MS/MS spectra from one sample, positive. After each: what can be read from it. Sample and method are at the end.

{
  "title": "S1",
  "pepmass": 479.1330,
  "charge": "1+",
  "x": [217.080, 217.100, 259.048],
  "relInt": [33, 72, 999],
  "label": ["", "C12H18KO+", "C11H12KN2O3+"]
}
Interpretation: Composition C22H24KN4O6+; not identified further. Another ion of the same compound would help confirm this. Retention 1.5 min. Collision energy 30.

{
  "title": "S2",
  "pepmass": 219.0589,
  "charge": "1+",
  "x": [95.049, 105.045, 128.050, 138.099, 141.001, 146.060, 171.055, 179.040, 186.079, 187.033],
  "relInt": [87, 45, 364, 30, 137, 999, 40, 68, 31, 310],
  "label": ["C6H7O+", "C6H5N2+", "C9H6N+ loss of C2H5NOS", "", "", "C9H8NO+ loss of C2H3NS", "C10H7N2O+ loss of CH4S", "", "", "C10H7N2S+ loss of CH4O"]
}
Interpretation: Composition C11H11N2OS+; not identified further. Retention 1.6 min. Collision energy 30.

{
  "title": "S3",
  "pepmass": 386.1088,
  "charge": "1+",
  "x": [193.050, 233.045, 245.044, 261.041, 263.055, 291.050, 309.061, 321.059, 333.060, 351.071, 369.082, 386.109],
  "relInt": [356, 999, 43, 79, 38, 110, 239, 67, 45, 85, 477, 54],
  "label": ["C10H9O4+", "C12H9O5+", "C13H9O5+", "", "", "C14H11O7+ loss of C2H9NO3", "C14H13O8+ loss of C2H7NO2", "", "C16H13O8+ loss of 2 H2O + NH3", "C16H15O9+ loss of H2O + NH3", "C16H17O10+ loss of NH3", "C16H20NO10+ precursor"]
}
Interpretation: Likely formula C16H16O10 ([M+NH4]+, ion C16H20NO10+). Retention 1.4 min. Collision energy 30.

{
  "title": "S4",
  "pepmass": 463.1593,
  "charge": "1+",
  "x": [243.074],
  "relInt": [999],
  "label": ["C11H12N2NaO3+"]
}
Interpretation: Composition C22H24N4NaO6+; not identified further. Another ion of the same compound would help confirm this. Retention 1.5 min. Collision energy 30.

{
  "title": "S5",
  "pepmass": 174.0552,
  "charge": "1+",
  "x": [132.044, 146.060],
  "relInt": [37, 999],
  "label": ["", "C9H8NO+ loss of CO"]
}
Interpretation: Composition C10H8NO2+; not identified further. Retention 1.5 min. Collision energy 30.
Possible structures (probability): (2-oxo-2,3-dihydro-1H-indol-3-yl)acetic acid, O=C(O)CC1C(O)=Nc2ccccc21 as [M+H-H2O]+ 0.30; 2-quinolinecarboxylic acid, O=C(O)c1ccc2ccccc2n1 as [M+H]+ 0.10; N-Phenylmaleimide, O=C1C=CC(=O)N1c1ccccc1 as [M+H]+ 0.07; none of these 0.53

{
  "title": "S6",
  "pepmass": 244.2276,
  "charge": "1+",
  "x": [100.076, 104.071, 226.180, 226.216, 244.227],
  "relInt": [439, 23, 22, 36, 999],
  "label": ["C5H10NO+", "C4H10NO2+", "", "C14H28NO+ loss of H2O", "C14H30NO2+ precursor"]
}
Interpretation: Likely formula C14H29NO2 ([M+H]+, ion C14H30NO2+). Retention 1.7 min. Collision energy 30.

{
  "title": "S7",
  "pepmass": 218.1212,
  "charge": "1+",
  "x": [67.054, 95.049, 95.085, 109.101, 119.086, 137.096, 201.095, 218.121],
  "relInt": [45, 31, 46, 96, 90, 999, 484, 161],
  "label": ["C5H7+", "", "C7H11+", "C8H13+", "C9H11+ loss of CH9NO2S", "C9H13O+ loss of CH7NOS", "C10H17O2S+ loss of NH3", "C10H20NO2S+ precursor"]
}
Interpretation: Composition C10H20NO2S+; not identified further. Retention 1.6 min. Collision energy 30.

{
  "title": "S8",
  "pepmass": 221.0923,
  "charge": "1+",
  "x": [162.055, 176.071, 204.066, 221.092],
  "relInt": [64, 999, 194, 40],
  "label": ["C9H8NO2+ loss of C2H5NO", "C10H10NO2+ loss of CH3NO", "C11H10NO3+ loss of NH3", "C11H13N2O3+ precursor"]
}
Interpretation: Likely formula C11H12N2O3 ([M+H]+, ion C11H13N2O3+). Retention 1.5 min. Collision energy 30.
Possible structures for C11H12N2O3 [M+H]+ (probability): 5-hydroxy-l-tryptophan, NC(Cc1c[nH]c2ccc(O)cc12)C(=O)O 0.24; 2-(5-methoxy-2-oxo-1,3-dihydroindol-3-yl)acetamide, COc1ccc2c(c1)C(CC(N)=O)C(=O)N2 0.05; 2-(6-hydroxy-5-methoxy-1H-indol-3-yl)acetamide, COc1cc2c(CC(N)=O)c[nH]c2cc1O 0.05; none of these 0.66

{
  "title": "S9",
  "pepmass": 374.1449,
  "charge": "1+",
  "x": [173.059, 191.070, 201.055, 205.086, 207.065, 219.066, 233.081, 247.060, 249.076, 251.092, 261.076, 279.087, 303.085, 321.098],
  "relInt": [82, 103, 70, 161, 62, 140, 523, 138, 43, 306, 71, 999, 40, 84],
  "label": ["C11H9O2+", "C11H11O3+", "C12H9O3+", "C12H13O3+", "C11H11O4+", "", "C13H13O4+", "C13H11O5+", "C13H13O5+", "C13H15O5+", "C14H13O5+", "C14H15O6+ loss of C2H9NO3", "", "C16H17O7+ loss of 2 H2O + NH3"]
}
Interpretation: Likely formula C16H20O9 ([M+NH4]+, ion C16H24NO9+). Retention 1.4 min. Collision energy 30.

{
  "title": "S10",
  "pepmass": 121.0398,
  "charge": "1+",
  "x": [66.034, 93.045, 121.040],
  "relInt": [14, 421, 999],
  "label": ["", "C5H5N2+ loss of CO", "C6H5N2O+ precursor"]
}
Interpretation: Composition C6H5N2O+; not identified further. Retention 1.7 min. Collision energy 30.
Possible structures for C6H4N2O [M+H]+ (probability): 2-formylpyrrole-1-carbonitrile, N#Cn1cccc1C=O 0.04; pyrrolo[1,2-a]imidazol-5-one, O=C1C=Cc2nccn21 0.04; 5-formyl-1H-pyrrole-2-carbonitrile, N#Cc1ccc(C=O)[nH]1 0.04; none of these 0.88

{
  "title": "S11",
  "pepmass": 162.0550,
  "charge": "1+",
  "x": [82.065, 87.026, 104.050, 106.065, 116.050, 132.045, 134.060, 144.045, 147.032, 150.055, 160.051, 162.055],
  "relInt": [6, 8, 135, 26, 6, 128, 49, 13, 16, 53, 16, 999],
  "label": ["", "", "C7H6N+ loss of C2H2O2", "C7H8N+ loss of C2O2", "C8H6N+ loss of CH2O2", "C8H6NO+ loss of CH2O", "C8H8NO+ loss of CO", "C9H6NO+ loss of H2O", "C8H5NO2+•", "", "", ""]
}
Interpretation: Composition C9H8NO2+; not identified further. Retention 1.5 min. Collision energy 30.

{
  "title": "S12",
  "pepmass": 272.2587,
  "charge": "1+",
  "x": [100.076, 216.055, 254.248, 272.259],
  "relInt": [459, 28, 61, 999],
  "label": ["C5H10NO+", "", "C16H32NO+ loss of H2O", "C16H34NO2+ precursor"]
}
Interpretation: Likely formula C16H33NO2 ([M+H]+, ion C16H34NO2+). Retention 1.6 min. Collision energy 30.
Possible structures for C16H33NO2 [M+H]+ (probability): 4-dodecyl-4-oxidomorpholin-4-ium, CCCCCCCCCCCC[N+]1([O-])CCOCC1 0.23; none of these 0.77

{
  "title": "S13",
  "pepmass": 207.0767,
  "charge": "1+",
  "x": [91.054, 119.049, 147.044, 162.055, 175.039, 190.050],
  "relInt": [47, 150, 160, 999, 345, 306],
  "label": ["C7H7+", "C8H7O+ loss of C2H4N2O2", "C9H7O2+ loss of CH4N2O", "C9H8NO2+ loss of CH3NO", "", "C10H8NO3+ loss of NH3"]
}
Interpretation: Likely formula C10H10N2O3 ([M+H]+, ion C10H11N2O3+). Retention 1.5 min. Collision energy 30.
Possible structures for C10H10N2O3 [M+H]+ (probability): 2-amino-2-(5-hydroxy-1H-indol-3-yl)acetic acid, NC(C(=O)O)c1c[nH]c2ccc(O)cc12 0.06; Caroxazone, NC(=O)CN1Cc2ccccc2OC1=O 0.04; none of these 0.90

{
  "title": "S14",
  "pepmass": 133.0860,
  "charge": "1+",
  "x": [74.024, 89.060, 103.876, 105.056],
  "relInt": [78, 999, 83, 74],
  "label": ["", "C4H9O2+ loss of C2H4O", "", ""]
}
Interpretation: Composition C6H13O3+; not identified further. Possibly formed in the source. Retention 1.5 min. Collision energy 30.

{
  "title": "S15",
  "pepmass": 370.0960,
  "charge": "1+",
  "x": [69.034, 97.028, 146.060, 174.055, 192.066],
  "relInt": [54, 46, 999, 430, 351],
  "label": ["C4H5O+", "C5H5O2+", "C9H8NO+", "C10H8NO2+", "C10H10NO3+"]
}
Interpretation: Likely formula C16H19NO7S ([M+H]+, ion C16H20NO7S+). Retention 1.7 min. Collision energy 30.

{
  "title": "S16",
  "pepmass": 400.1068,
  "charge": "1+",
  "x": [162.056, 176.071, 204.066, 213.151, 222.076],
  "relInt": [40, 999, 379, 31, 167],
  "label": ["", "C10H10NO2+", "C11H10NO3+", "", "C11H12NO4+"]
}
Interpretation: Tentative composition C17H22NO8S+. Retention 1.5 min. Collision energy 30.

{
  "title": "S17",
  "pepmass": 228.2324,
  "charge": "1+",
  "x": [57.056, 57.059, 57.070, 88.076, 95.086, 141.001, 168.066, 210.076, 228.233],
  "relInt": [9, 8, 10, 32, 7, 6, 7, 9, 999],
  "label": ["", "", "C4H9+", "C4H10NO+", "C7H11+", "", "", "", "C14H30NO+ precursor"]
}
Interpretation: Likely formula C14H29NO ([M+H]+, ion C14H30NO+). Retention 1.7 min. Collision energy 30.
Possible structures for C14H29NO [M+H]+ (probability): Tetradecanamide, CCCCCCCCCCCCCC(N)=O 0.25; NN-Dimethyllauramide, CCCCCCCCCCCC(=O)N(C)C 0.07; 4-decylmorpholine, CCCCCCCCCCN1CCOCC1 0.04; none of these 0.64

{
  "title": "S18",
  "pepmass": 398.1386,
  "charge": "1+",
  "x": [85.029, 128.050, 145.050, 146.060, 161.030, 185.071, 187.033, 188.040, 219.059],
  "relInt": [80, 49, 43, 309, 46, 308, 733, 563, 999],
  "label": ["C4H5O2+", "C9H6N+", "C6H9O4+", "C9H8NO+", "", "C11H9N2O+", "C10H7N2S+", "C10H8N2S+•", "C11H11N2OS+"]
}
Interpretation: Likely formula C17H20N2O6S ([M+NH4]+, ion C17H24N3O6S+). Retention 1.7 min. Collision energy 30.

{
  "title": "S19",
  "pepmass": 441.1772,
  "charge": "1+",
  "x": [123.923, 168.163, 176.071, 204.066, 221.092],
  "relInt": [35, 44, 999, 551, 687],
  "label": ["", "", "C10H10NO2+", "C11H10NO3+", "C11H13N2O3+"]
}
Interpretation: Composition C22H25N4O6+; not identified further. Retention 1.5 min. Collision energy 30.

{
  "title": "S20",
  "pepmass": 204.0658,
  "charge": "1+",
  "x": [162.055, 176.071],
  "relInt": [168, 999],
  "label": ["C9H8NO2+ loss of C2H2O", "C10H10NO2+ loss of CO"]
}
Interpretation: Composition C11H10NO3+; not identified further. Retention 1.5 min. Collision energy 30.

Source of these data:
Organism: Arabidopsis thaliana
Instrument: Thermo Q Exactive HF hybrid Orbitrap
Method: HILIC amide, positive mode
Material: plant tissue
Title: Arabidopsis Nit1 knockout metabolomics
Repository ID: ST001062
